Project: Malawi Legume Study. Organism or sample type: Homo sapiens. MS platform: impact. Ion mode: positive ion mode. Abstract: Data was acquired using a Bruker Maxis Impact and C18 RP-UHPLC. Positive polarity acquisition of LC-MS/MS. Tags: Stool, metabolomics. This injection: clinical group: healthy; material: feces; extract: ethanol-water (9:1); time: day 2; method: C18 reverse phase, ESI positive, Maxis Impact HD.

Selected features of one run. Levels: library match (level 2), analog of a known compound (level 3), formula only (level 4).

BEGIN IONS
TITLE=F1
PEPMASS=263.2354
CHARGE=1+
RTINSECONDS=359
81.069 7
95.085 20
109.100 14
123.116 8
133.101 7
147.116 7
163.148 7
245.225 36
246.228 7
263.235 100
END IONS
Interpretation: Best ion formula, uncertain: C18H31O+.
Assigned peaks: 263.235 precursor | 245.225 C18H29+ (loss of H2O) | 163.148 C12H19+ (loss of C6H12O) | 147.116 C11H15+ (loss of C7H16O) | 133.101 C10H13+ (loss of C8H18O) | 123.116 C9H15+ (loss of C9H16O) | 109.100 C8H13+ (loss of C10H18O) | 95.085 C7H11+ (loss of C11H20O) | 81.069 C6H9+ (loss of C12H22O)

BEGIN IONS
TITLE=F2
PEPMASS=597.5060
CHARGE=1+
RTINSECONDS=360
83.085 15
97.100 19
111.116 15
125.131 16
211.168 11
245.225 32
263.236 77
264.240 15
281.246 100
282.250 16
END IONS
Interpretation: Composition C36H69O6+; not identified further. Class: Fatty Acyls.
Assigned peaks: 281.246 C18H33O2+ | 263.236 C18H31O+ | 245.225 C18H29+ | 211.168 C13H23O2+ | 111.116 C8H15+ | 97.100 C7H13+ | 83.085 C6H11+

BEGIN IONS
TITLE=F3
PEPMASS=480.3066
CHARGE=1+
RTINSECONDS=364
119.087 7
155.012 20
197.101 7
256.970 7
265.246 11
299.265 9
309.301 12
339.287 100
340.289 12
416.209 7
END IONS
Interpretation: Level 3: LPE 18:1 | C23H46NO7P | [M+H]+.
Assigned peaks: 339.287 C21H39O3+ (loss of C2H8NO4P)

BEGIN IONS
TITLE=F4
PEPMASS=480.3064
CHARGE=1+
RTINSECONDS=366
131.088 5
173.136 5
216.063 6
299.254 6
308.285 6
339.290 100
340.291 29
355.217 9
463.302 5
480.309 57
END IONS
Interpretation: Fragments are those of a lysophosphatidylethanolamine. Mass fits LPE 18:1, C23H46NO7P, as [M+H]+. Double-bond position and branching are not determined.
Assigned peaks: 480.309 precursor | 339.290 C21H39O3+ (loss of C2H8NO4P) | 216.063 C5H15NO6P+

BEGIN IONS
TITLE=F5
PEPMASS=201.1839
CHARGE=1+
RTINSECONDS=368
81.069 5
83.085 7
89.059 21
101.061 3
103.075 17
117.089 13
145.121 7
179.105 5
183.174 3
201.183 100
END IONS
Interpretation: Composition C12H25O2+; not identified further. Class: Fatty Acyls.
Assigned peaks: 201.183 precursor | 183.174 C12H23O+ (loss of H2O) | 145.121 C8H17O2+ (loss of C4H8) | 103.075 C5H11O2+ (loss of C7H14) | 101.061 C5H9O2+ (loss of C7H16) | 83.085 C6H11+ (loss of C6H14O2) | 81.069 C6H9+ (loss of C6H16O2)

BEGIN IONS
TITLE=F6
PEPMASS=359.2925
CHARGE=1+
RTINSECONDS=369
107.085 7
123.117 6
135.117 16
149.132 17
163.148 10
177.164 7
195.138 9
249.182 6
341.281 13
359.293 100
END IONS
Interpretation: Composition C24H39O2+; not identified further. Class: Steroids and steroid derivatives.
Assigned peaks: 359.293 precursor | 341.281 C24H37O+ (loss of H2O) | 195.138 C12H19O2+ (loss of C12H20) | 177.164 C13H21+ (loss of C11H18O2) | 163.148 C12H19+ (loss of C12H20O2) | 149.132 C11H17+ | 135.117 C10H15+ | 123.117 C9H15+ | 107.085 C8H11+

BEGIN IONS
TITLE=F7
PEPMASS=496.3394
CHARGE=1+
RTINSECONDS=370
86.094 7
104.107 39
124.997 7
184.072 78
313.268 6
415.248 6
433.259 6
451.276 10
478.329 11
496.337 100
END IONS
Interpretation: Level 3: LPC 16:0 | C24H50NO7P | [M+H]+.
Assigned peaks: 496.337 precursor | 478.329 C24H49NO6P+ (loss of H2O) | 184.072 C5H15NO4P+ | 104.107 C5H14NO+

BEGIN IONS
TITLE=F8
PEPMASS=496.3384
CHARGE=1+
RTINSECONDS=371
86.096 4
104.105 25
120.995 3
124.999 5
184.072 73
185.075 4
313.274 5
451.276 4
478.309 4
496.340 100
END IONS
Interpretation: LPC 16:0, C24H50NO7P, [M+H]+; lysophosphatidylcholine by its class-specific fragments. The spectrum gives chain length, not branching or attachment site.
Assigned peaks: 496.340 precursor | 313.274 C19H37O3+ (loss of C5H14NO4P) | 184.072 C5H15NO4P+ | 124.999 C2H6O4P+ | 104.105 C5H14NO+ | 86.096 C5H12N+

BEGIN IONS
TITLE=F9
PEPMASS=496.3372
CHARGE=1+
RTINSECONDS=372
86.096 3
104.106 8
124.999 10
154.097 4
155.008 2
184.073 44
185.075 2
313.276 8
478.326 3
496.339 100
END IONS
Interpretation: Level 3: LPC 16:0 | C24H50NO7P | [M+H]+. The spectrum gives chain length, not branching or attachment site.
Assigned peaks: 496.339 precursor | 478.326 C24H49NO6P+ (loss of H2O) | 184.073 C5H15NO4P+ | 124.999 C2H6O4P+ | 104.106 C5H14NO+ | 86.096 C5H12N+

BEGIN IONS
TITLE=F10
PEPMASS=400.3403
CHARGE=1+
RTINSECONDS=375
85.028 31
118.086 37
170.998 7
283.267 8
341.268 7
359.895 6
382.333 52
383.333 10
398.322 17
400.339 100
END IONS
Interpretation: Composition C23H46NO4+; not identified further.
Assigned peaks: 400.339 precursor | 382.333 C23H44NO3+ (loss of H2O) | 341.268 C20H37O4+ (loss of C3H9N) | 118.086 C5H12NO2+ | 85.028 C4H5O2+

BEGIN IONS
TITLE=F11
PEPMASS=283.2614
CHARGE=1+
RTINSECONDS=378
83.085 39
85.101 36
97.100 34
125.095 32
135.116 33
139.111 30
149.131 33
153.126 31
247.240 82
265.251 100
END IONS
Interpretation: Composition C18H35O2+; not identified further.
Assigned peaks: 265.251 C18H33O+ (loss of H2O) | 247.240 C18H31+ (loss of 2 H2O) | 153.126 C10H17O+ (loss of C8H18O) | 149.131 C11H17+ (loss of C7H18O2) | 139.111 C9H15O+ (loss of C9H20O) | 135.116 C10H15+ (loss of C8H20O2) | 125.095 C8H13O+ (loss of C10H22O) | 97.100 C7H13+ (loss of C11H22O2) | 85.101 C6H13+ (loss of C12H22O2) | 83.085 C6H11+

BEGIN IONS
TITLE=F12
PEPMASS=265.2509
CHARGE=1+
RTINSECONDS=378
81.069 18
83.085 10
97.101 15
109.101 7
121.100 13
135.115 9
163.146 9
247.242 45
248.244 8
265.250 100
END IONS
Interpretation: Composition C18H33O+; not identified further. Class: Fatty Acyls.
Assigned peaks: 265.250 precursor | 247.242 C18H31+ (loss of H2O) | 135.115 C10H15+ (loss of C8H18O) | 121.100 C9H13+ (loss of C9H20O) | 109.101 C8H13+ (loss of C10H20O) | 97.101 C7H13+ (loss of C11H20O) | 83.085 C6H11+ (loss of C12H22O) | 81.069 C6H9+ (loss of C12H24O)

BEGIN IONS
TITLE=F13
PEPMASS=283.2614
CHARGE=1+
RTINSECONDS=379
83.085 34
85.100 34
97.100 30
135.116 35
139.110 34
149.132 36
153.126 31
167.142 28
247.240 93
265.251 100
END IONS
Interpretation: Composition C18H35O2+; not identified further.
Assigned peaks: 265.251 C18H33O+ (loss of H2O) | 247.240 C18H31+ (loss of 2 H2O) | 167.142 C11H19O+ (loss of C7H16O) | 153.126 C10H17O+ (loss of C8H18O) | 149.132 C11H17+ (loss of C7H18O2) | 139.110 C9H15O+ (loss of C9H20O) | 135.116 C10H15+ (loss of C8H20O2) | 97.100 C7H13+ (loss of C11H22O2) | 85.100 C6H13+ (loss of C12H22O2) | 83.085 C6H11+

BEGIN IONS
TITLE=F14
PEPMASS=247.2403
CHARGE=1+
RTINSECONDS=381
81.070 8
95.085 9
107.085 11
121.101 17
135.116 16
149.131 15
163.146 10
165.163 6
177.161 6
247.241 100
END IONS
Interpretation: Composition C18H31+; not identified further.
Assigned peaks: 247.241 precursor | 165.163 C12H21+ (loss of C6H10) | 149.131 C11H17+ (loss of C7H14) | 135.116 C10H15+ (loss of C8H16) | 121.101 C9H13+ (loss of C9H18) | 107.085 C8H11+ (loss of C10H20) | 95.085 C7H11+ (loss of C11H20) | 81.070 C6H9+ (loss of C12H22)

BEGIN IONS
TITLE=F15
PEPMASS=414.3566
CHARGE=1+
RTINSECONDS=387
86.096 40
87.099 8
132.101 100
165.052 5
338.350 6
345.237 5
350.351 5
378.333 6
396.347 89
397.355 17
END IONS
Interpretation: Composition C24H48NO4+; not identified further. Class: Carboxylic acids and derivatives.
Assigned peaks: 396.347 C24H46NO3+ (loss of H2O) | 378.333 C24H44NO2+ (loss of 2 H2O) | 132.101 C6H14NO2+ | 86.096 C5H12N+

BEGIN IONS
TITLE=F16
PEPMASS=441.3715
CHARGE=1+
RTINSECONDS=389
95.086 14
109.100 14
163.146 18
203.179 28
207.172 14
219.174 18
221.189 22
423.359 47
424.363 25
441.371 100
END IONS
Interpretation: Composition C30H49O2+; not identified further. Class: Prenol lipids.
Assigned peaks: 441.371 precursor | 423.359 C30H47O+ (loss of H2O) | 221.189 C15H25O+ | 219.174 C15H23O+ | 203.179 C15H23+ | 109.100 C8H13+ | 95.086 C7H11+

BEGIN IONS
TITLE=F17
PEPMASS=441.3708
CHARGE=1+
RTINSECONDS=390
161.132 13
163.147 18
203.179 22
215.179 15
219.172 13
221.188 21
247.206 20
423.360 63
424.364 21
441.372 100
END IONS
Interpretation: Composition C30H49O2+; not identified further. Class: Prenol lipids.
Assigned peaks: 441.372 precursor | 423.360 C30H47O+ (loss of H2O) | 247.206 C17H27O+ (loss of C13H22O) | 219.172 C15H23O+ | 215.179 C16H23+ | 203.179 C15H23+ | 163.147 C12H19+ | 161.132 C12H17+

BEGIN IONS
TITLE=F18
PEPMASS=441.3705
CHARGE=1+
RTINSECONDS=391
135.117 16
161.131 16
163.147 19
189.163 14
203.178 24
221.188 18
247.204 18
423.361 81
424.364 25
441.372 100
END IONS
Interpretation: Composition C30H49O2+; not identified further. Class: Prenol lipids.
Assigned peaks: 441.372 precursor | 423.361 C30H47O+ (loss of H2O) | 247.204 C17H27O+ (loss of C13H22O) | 221.188 C15H25O+ | 203.178 C15H23+ | 189.163 C14H21+ | 163.147 C12H19+ | 161.131 C12H17+ | 135.117 C10H15+

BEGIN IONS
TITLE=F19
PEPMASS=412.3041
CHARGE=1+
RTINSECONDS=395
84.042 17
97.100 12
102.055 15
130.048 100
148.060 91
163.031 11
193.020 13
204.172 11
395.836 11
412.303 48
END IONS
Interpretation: C23H42NO5+; most likely C23H41NO5 as [M+H]+. No structure assigned. Class: Carboxylic acids and derivatives.
Assigned peaks: 412.303 precursor | 148.060 C5H10NO4+ | 130.048 C5H8NO3+ | 102.055 C4H8NO2+ | 97.100 C7H13+

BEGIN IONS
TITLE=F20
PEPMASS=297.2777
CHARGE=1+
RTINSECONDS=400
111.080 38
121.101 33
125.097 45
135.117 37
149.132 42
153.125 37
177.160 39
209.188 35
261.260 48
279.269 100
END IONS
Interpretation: Composition C19H37O2+; not identified further.
Assigned peaks: 279.269 C19H35O+ (loss of H2O) | 209.188 C14H25O+ (loss of C5H12O) | 149.132 C11H17+ (loss of C8H20O2) | 135.117 C10H15+ (loss of C9H22O2) | 125.097 C8H13O+ (loss of C11H24O) | 121.101 C9H13+ (loss of C10H24O2) | 111.080 C7H11O+ (loss of C12H26O)

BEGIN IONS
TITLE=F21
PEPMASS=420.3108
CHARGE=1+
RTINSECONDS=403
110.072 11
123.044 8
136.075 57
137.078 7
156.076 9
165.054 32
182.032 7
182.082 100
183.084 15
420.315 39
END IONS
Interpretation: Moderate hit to Tyr-C16:0, CCCCCCCCCCCCCCCC(=O)NC(Cc1ccc(O)cc1)C(=O)O; C25H41NO4 as [M+H]+. The formula is firmer than the structure. The spectrum does not place double bonds or branches. Class: Carboxylic acids and derivatives.
Assigned peaks: 182.082 C9H12NO3+ | 165.054 C9H9O3+ | 136.075 C8H10NO+ | 123.044 C7H7O2+

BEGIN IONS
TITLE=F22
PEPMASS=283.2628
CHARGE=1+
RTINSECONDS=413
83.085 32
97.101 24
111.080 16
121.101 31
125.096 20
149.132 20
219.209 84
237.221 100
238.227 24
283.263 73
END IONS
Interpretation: Composition C18H35O2+; not identified further. Class: Fatty Acyls.
Assigned peaks: 283.263 precursor | 237.221 C16H29O+ (loss of C2H6O) | 219.209 C16H27+ (loss of C2H8O2) | 149.132 C11H17+ (loss of C7H18O2) | 125.096 C8H13O+ (loss of C10H22O) | 121.101 C9H13+ (loss of C9H22O2) | 111.080 C7H11O+ (loss of C11H24O) | 97.101 C7H13+ (loss of C11H22O2) | 83.085 C6H11+

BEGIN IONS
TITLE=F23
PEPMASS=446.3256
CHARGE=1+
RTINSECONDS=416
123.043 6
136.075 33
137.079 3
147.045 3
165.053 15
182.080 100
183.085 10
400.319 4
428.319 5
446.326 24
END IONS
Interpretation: Composition C27H44NO4+; not identified further. Class: Carboxylic acids and derivatives.
Assigned peaks: 446.326 precursor | 182.080 C9H12NO3+ | 136.075 C8H10NO+ | 123.043 C7H7O2+

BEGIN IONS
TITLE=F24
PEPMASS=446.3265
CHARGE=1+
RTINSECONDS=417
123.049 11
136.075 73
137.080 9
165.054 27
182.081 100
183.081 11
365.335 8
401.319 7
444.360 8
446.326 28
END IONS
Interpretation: Composition C27H44NO4+; not identified further. Class: Carboxylic acids and derivatives.
Assigned peaks: 446.326 precursor | 183.081 C13H11O+ | 182.081 C9H12NO3+ | 165.054 C9H9O3+ | 136.075 C8H10NO+

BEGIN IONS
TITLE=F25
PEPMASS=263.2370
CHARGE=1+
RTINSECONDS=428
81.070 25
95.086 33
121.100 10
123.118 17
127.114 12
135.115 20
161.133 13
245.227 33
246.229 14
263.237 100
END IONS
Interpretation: Composition C18H31O+; not identified further.
Assigned peaks: 263.237 precursor | 245.227 C18H29+ (loss of H2O) | 161.133 C12H17+ (loss of C6H14O) | 135.115 C10H15+ (loss of C8H16O) | 121.100 C9H13+ (loss of C9H18O) | 95.086 C7H11+ (loss of C11H20O) | 81.070 C6H9+ (loss of C12H22O)

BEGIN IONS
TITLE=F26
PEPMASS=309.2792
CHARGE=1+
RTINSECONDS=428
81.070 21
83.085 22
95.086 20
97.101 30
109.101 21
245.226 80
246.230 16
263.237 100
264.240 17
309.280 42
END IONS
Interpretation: Composition C20H37O2+; not identified further. Class: Fatty Acyls.
Assigned peaks: 309.280 precursor | 263.237 C18H31O+ (loss of C2H6O) | 245.226 C18H29+ (loss of C2H8O2) | 109.101 C8H13+ | 97.101 C7H13+ | 95.086 C7H11+ | 83.085 C6H11+ | 81.070 C6H9+

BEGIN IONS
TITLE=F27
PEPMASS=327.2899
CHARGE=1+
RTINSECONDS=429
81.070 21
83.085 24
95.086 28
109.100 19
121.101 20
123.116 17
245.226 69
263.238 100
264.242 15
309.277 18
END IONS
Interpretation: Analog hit: FA 18:2 ethyl ester | [M+H]+ | delta +18.0106 | +H2O. Ion formula C20H39O3+. Likely change: water added: a hydrated form, or a less dehydrated ion of the same compound. The formula is firmer than the structure.
Assigned peaks: 309.277 C20H37O2+ (loss of H2O) | 263.238 C18H31O+ (loss of C2H8O2) | 245.226 C18H29+ (loss of C2H10O3) | 123.116 C9H15+ | 121.101 C9H13+ | 95.086 C7H11+ | 83.085 C6H11+ | 81.070 C6H9+

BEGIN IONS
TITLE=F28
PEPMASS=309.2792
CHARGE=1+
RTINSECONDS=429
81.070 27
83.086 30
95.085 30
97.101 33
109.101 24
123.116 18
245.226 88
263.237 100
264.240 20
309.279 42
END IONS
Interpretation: Composition C20H37O2+; not identified further. Class: Fatty Acyls.
Assigned peaks: 309.279 precursor | 263.237 C18H31O+ (loss of C2H6O) | 245.226 C18H29+ (loss of C2H8O2) | 123.116 C9H15+ (loss of C11H22O2) | 109.101 C8H13+ | 97.101 C7H13+ | 95.085 C7H11+ | 83.086 C6H11+ | 81.070 C6H9+

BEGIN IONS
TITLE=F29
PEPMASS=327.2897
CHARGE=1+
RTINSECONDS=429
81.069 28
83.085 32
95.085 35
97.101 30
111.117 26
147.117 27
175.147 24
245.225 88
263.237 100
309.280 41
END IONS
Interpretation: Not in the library, but it fragments like FA 18:2 ethyl ester offset by +18.0106 = +H2O. That gives C20H39O3+. Most simply water added: a hydrated form, or a less dehydrated ion of the same compound, position undetermined. Treat the relationship as a lead only.
Assigned peaks: 309.280 C20H37O2+ (loss of H2O) | 263.237 C18H31O+ (loss of C2H8O2) | 245.225 C18H29+ (loss of C2H10O3) | 175.147 C13H19+ (loss of C7H20O3) | 147.117 C11H15+ (loss of C9H24O3) | 111.117 C8H15+ | 97.101 C7H13+ | 95.085 C7H11+ | 83.085 C6H11+ | 81.069 C6H9+

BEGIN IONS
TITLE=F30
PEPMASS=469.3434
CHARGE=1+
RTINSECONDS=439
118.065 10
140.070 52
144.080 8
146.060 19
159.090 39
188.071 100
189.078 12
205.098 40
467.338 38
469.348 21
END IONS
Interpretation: C29H45N2O3+; most likely C29H44N2O3 as [M+H]+. No structure assigned. Class: Carboxylic acids and derivatives.
Assigned peaks: 205.098 C11H13N2O2+ | 188.071 C11H10NO2+ | 159.090 C10H11N2+ | 146.060 C9H8NO+ | 144.080 C10H10N+ | 140.070 C7H10NO2+ | 118.065 C8H8N+
